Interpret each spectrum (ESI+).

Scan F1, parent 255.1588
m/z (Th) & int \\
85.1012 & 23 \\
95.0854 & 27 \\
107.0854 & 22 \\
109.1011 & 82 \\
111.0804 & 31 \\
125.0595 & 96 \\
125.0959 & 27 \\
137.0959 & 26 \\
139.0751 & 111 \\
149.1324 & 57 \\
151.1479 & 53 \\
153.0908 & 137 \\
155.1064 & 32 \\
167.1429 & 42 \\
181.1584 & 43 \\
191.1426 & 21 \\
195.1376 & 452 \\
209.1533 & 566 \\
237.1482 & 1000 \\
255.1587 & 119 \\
Ion C14H23O4+, likely [M+H]+ of C14H22O4; structure open. Confidence 0.95. It comes off at 4.1 min.

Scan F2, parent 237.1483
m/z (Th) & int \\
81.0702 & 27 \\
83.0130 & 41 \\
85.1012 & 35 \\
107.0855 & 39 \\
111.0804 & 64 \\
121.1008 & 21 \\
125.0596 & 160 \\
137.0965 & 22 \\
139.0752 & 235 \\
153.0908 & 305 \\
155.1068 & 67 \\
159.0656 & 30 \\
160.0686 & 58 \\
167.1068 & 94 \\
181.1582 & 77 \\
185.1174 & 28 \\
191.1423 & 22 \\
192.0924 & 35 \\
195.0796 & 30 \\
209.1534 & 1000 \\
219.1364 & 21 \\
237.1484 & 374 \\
Fragments: 209.1534 C13H21O2+, 153.0908 C9H13O2+, 139.0752 C8H11O2+, 125.0596 C7H9O2+. The ion is C14H21O3+. Confidence 1.00. Co-elutes with F1, which gives this ion as a fragment: possibly formed in the source. It comes off at 4.1 min.

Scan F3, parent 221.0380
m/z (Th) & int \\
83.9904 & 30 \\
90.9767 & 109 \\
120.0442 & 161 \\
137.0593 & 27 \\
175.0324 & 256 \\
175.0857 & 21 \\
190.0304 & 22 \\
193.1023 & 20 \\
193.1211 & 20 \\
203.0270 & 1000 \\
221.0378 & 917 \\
Fragments: 203.0270 C10H7N2OS+, 175.0324 C9H7N2S+, 120.0442 C7H6NO+. Ion C10H9N2O2S+, likely [M+H]+ of C10H8N2O2S; structure open. Confidence 0.88. It comes off at 4.1 min.
Possible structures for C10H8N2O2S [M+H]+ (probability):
  ON=Cc1csc(-c2ccccc2O)n1 (in silico) 16%
  none of these 84%

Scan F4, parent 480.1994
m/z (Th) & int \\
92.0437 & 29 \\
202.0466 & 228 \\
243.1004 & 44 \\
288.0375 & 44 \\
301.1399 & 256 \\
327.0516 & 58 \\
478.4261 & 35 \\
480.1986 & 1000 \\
No annotation. It comes off at 4.2 min.

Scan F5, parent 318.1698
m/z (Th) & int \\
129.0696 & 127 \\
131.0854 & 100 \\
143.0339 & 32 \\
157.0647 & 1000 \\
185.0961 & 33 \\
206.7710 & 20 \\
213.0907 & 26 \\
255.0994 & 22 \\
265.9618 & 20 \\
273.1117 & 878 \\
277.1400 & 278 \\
Fragment formulas: 273.1117 C16H17O4+, 157.0647 C11H9O+, 131.0854 C10H11+, 129.0696 C10H9+. The ion is C18H24NO4+. Confidence 0.97. It comes off at 4.2 min.

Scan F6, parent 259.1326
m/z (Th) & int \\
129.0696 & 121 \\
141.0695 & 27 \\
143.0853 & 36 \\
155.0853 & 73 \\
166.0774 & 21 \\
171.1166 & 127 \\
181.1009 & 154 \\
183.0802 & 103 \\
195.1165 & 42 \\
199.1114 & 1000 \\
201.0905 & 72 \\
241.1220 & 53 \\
Ion C16H19O3+, likely [M+H]+ of C16H18O3; structure open. Confidence 0.75. It comes off at 4.2 min.

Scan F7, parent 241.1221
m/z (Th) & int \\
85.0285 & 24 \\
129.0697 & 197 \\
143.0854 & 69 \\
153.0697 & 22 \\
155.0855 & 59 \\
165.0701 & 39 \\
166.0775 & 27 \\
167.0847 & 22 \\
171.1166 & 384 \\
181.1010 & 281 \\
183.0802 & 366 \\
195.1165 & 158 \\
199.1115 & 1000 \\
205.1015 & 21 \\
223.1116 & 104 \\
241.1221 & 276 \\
Assigned ions: 199.1115 C14H15O+, 171.1166 C13H15+. The ion is C16H17O2+. Confidence 1.00. It comes off at 4.2 min.

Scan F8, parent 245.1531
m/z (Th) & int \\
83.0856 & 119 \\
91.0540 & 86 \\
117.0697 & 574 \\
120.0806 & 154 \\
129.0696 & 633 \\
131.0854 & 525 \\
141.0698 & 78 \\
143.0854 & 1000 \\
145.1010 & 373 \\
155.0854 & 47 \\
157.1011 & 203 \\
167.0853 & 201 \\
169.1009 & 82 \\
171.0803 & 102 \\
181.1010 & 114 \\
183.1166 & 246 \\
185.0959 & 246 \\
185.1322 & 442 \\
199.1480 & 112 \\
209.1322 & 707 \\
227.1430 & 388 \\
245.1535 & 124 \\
Peaks explained: 209.1322 C16H17+, 185.1322 C14H17+, 143.0854 C11H11+, 131.0854 C10H11+, 129.0696 C10H9+, 117.0697 C9H9+. Precursor ion composition C16H21O2+; no structure assigned. It comes off at 4.2 min.

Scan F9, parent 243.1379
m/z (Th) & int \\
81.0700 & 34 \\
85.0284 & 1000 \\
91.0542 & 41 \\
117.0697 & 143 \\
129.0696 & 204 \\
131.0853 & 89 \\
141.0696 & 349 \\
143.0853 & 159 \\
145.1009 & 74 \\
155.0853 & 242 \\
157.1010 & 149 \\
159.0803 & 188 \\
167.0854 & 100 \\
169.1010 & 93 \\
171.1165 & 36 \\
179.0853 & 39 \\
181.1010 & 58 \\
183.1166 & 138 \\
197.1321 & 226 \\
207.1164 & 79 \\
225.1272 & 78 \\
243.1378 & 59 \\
Peaks explained: 155.0853 C12H11+, 141.0696 C11H9+, 85.0284 C4H5O2+. The ion is C16H19O2+. Confidence 0.99. It comes off at 4.2 min.

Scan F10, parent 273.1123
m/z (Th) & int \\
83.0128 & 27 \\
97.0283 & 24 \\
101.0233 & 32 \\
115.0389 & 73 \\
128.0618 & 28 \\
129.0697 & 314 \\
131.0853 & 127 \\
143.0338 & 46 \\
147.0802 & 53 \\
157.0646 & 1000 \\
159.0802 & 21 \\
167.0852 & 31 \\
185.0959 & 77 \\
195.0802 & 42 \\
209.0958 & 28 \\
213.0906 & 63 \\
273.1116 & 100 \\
The ion is C16H17O4+. Confidence 1.00. It comes off at 4.3 min.

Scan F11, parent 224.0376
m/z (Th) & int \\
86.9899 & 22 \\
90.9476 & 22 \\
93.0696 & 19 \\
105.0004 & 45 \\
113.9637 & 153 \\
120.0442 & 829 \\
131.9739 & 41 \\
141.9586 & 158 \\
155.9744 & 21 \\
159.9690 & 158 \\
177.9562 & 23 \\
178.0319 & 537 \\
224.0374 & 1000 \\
Fragments: 178.0319 C9H8NOS+, 120.0442 C7H6NO+. Formula C10H9NO3S, ion [M+H]+. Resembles Dihydroaeruginoic acid (S1CC(C(=O)O)N=C1c1ccccc1O) but not peak for peak; possibly an isomer. Class: Carboxylic acids and derivatives. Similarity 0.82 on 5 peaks. It comes off at 4.3 min.

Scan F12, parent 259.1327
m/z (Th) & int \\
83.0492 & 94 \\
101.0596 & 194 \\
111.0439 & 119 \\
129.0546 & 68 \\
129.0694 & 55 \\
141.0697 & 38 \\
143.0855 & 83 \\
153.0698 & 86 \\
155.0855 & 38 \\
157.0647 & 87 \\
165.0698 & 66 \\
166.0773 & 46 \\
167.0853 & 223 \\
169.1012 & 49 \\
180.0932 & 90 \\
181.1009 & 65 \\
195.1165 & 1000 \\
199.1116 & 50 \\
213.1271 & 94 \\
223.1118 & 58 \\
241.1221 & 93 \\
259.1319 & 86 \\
Fragments: 195.1165 C15H15+, 167.0853 C13H11+. The ion is C16H19O3+. Confidence 1.00. It comes off at 4.3 min.

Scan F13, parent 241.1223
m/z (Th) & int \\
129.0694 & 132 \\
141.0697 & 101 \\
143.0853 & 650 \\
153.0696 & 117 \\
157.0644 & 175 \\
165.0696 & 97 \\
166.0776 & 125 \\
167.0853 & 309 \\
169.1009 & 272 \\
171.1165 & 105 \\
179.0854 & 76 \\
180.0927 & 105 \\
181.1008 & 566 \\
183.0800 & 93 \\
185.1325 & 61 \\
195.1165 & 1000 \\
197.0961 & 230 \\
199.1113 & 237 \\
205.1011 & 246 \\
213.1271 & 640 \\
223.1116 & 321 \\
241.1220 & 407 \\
Fragments: 213.1271 C15H17O+, 195.1165 C15H15+, 181.1008 C14H13+, 143.0853 C11H11+. The ion is C16H17O2+. Confidence 1.00. It comes off at 4.3 min.

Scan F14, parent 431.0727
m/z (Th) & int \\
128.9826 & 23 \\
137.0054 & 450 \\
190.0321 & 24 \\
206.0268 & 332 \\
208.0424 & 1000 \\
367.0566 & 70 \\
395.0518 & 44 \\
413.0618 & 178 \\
Fragments: 413.0618 C20H17N2O4S2+, 208.0424 C10H10NO2S+, 206.0268 C10H8NO2S+, 137.0054 C7H5OS+. Ion C20H19N2O5S2+, likely [M+H]+ of C20H18N2O5S2; structure open. Confidence 0.91. It comes off at 4.3 min.

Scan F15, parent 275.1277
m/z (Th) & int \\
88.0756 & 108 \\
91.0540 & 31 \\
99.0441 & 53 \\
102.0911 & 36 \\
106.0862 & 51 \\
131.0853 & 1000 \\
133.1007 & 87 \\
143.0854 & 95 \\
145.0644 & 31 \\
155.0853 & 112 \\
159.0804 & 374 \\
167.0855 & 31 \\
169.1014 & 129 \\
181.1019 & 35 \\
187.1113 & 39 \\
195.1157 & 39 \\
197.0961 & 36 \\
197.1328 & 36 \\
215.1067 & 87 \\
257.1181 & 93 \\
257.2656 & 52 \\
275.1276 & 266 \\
Main product ions: 169.1014 C13H13+, 159.0804 C11H11O+, 131.0853 C10H11+. The ion is C16H19O4+. Confidence 1.00. It comes off at 4.3 min.

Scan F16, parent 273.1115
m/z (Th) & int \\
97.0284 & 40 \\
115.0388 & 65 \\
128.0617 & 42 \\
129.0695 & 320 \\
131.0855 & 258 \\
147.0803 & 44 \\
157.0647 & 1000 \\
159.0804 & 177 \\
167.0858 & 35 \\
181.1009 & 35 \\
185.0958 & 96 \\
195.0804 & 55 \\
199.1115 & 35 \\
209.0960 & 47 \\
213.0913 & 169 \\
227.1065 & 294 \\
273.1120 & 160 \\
Fragments: 157.0647 C11H9O+, 129.0695 C10H9+. The ion is C16H17O4+. Confidence 1.00. It comes off at 4.4 min.

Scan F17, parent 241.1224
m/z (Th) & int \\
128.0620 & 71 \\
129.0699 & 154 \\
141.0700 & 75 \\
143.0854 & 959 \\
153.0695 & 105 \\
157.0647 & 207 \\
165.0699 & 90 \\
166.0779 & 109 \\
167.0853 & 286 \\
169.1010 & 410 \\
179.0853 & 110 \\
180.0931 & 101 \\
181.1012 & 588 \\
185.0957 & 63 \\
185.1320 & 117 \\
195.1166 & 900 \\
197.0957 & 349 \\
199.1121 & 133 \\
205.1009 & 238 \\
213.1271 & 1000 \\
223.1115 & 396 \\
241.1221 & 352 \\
The ion is C16H17O2+. Confidence 1.00. It comes off at 4.4 min.

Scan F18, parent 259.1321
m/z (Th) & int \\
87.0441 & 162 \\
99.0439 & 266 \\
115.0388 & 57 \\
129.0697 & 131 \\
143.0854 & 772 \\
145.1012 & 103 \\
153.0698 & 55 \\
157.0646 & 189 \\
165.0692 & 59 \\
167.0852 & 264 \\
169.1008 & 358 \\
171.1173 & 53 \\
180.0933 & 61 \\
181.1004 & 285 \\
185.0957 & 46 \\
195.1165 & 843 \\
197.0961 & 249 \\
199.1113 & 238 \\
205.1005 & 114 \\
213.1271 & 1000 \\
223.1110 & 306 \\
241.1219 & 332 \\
Fragment formulas: 241.1219 C16H17O2+, 223.1110 C16H15O+, 213.1271 C15H17O+, 195.1165 C15H15+, 169.1008 C13H13+, 143.0854 C11H11+. Ion C16H19O3+, likely [M+H]+ of C16H18O3; structure open. Confidence 0.77. It comes off at 4.4 min.

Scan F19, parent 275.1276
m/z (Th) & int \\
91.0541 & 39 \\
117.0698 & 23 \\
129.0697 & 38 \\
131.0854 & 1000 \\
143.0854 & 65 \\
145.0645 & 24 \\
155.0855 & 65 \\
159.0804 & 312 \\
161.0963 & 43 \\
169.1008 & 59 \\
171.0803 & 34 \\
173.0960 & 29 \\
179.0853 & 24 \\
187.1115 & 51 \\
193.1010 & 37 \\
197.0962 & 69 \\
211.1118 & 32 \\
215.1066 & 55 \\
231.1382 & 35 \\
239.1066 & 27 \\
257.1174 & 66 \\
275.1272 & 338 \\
Peaks explained: 159.0804 C11H11O+, 131.0854 C10H11+. The ion is C16H19O4+. Confidence 1.00. It comes off at 4.4 min.

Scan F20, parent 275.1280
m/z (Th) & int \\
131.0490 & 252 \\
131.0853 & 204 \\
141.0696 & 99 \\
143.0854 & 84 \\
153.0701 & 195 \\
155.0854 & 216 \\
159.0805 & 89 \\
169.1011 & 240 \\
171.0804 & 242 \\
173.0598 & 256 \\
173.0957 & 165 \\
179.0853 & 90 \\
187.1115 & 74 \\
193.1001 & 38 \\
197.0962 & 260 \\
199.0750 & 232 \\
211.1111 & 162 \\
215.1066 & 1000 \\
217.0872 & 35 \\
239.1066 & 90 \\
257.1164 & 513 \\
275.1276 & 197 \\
Assigned ions: 257.1164 C16H17O3+, 215.1066 C14H15O2+, 197.0962 C14H13O+, 173.0598 C11H9O2+, 171.0804 C12H11O+, 131.0490 C9H7O+. The ion is C16H19O4+. Confidence 1.00. It comes off at 4.5 min.

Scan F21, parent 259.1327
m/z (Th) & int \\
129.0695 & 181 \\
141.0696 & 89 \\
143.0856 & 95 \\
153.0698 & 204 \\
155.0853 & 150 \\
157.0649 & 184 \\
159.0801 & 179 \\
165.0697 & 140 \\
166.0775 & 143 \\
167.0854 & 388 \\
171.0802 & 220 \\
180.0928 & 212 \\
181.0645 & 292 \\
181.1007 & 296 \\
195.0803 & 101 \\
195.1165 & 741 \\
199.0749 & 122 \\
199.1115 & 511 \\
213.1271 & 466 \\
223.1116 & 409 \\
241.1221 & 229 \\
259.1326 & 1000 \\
Ion C16H19O3+, likely [M+H]+ of C16H18O3; structure open. Confidence 0.74. It comes off at 4.6 min.

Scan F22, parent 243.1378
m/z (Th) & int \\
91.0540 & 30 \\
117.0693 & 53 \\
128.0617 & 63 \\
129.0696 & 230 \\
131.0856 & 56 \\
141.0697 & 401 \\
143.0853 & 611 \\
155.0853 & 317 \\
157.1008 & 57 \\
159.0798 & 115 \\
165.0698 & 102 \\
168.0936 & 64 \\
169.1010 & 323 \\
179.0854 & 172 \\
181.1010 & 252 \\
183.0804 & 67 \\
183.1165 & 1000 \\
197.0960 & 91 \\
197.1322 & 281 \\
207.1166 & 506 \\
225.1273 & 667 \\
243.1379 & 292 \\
Fragments: 225.1273 C16H17O+, 207.1166 C16H15+, 183.1165 C14H15+, 169.1010 C13H13+, 143.0853 C11H11+, 141.0697 C11H9+. The ion is C16H19O2+. Confidence 1.00. It comes off at 4.6 min.

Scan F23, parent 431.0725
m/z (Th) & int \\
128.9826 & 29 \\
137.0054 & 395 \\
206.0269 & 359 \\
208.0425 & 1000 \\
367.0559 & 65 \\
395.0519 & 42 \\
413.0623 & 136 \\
Assigned ions: 208.0425 C10H10NO2S+, 206.0269 C10H8NO2S+, 137.0054 C7H5OS+. Ion C20H19N2O5S2+, likely [M+H]+ of C20H18N2O5S2; structure open. Confidence 0.91. It comes off at 4.6 min.

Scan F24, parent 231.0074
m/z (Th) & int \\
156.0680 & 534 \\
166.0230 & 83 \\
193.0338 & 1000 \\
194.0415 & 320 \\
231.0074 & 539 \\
Unassigned. It comes off at 4.6 min.

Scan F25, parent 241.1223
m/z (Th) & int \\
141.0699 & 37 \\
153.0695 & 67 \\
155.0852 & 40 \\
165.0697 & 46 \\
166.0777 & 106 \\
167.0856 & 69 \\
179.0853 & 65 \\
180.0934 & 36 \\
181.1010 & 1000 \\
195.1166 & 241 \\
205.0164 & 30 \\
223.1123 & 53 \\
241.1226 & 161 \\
Fragment formulas: 223.1123 C16H15O+, 195.1166 C15H15+, 181.1010 C14H13+, 179.0853 C14H11+, 167.0856 C13H11+, 153.0695 C12H9+. The ion is C16H17O2+. Confidence 1.00. It comes off at 4.6 min.

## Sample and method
Organism or sample type: Pseudomonas
Instrument: Q Exactive
Preparation in this study: Crude Pseudomonas extract fractionated by SPE (20-100%) and numbered chromatographic fractions; LC-MS/MS on a Q Exactive.
Data set: Fractions Pseudomonas
